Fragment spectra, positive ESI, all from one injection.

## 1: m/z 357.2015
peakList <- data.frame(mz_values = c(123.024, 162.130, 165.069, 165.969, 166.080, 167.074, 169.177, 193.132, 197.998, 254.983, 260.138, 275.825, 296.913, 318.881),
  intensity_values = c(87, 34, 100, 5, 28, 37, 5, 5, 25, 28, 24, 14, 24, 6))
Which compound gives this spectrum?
C21H25FN2O2, seen as [M+H]+; assigned to Fluanisone, COc1ccccc1N1CCN(CCCC(=O)c2ccc(F)cc2)CC1. (p = 0.95). It comes off at 3.0 min.
Possible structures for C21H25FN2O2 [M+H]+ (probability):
- Fluanisone, COc1ccccc1N1CCN(CCCC(=O)c2ccc(F)cc2)CC1: 0.95
- other: 0.05

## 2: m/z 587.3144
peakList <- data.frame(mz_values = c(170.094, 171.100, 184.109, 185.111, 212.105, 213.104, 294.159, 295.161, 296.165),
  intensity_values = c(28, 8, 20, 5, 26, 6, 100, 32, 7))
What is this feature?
Composition C36H39N6O2+; not identified further. (p = 0.96). It comes off at 3.5 min.

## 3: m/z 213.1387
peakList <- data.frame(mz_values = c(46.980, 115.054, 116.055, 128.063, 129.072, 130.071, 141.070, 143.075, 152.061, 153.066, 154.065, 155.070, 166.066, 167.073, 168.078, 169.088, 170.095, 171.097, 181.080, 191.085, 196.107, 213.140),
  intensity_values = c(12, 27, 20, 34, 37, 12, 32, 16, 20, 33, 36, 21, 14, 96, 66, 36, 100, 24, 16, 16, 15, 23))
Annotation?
Likely formula C14H16N2 ([M+H]+, ion C14H17N2+). (p = 0.93). It comes off at 3.5 min.
Possible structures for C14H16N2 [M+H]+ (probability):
- 1-(1-Naphthyl)piperazine, c1ccc2c(N3CCNCC3)cccc2c1: 0.11
- other: 0.89

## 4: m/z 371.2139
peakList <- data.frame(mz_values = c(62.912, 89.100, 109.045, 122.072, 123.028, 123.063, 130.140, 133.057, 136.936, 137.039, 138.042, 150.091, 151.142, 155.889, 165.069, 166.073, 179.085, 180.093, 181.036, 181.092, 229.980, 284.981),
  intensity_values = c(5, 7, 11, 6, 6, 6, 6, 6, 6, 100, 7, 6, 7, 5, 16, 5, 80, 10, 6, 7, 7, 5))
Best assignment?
Composition C22H28FN2O2+; not identified further. (p = 0.98). It comes off at 4.2 min.

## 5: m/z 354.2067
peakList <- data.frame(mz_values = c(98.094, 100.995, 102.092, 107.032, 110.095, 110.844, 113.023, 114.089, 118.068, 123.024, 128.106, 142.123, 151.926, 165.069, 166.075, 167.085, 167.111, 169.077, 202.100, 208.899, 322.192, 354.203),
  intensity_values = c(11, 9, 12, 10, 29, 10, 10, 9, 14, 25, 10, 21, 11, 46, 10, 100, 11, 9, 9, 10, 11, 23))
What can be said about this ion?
Composition C22H28NO3+; not identified further. (p = 0.92). It comes off at 4.2 min.

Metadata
Instrument: maXis
Study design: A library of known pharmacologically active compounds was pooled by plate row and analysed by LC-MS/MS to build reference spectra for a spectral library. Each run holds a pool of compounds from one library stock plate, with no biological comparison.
This injection: dose: 10 µM; run type: standard; extract: methanol
Title: NIH Pharmacologically Active Library
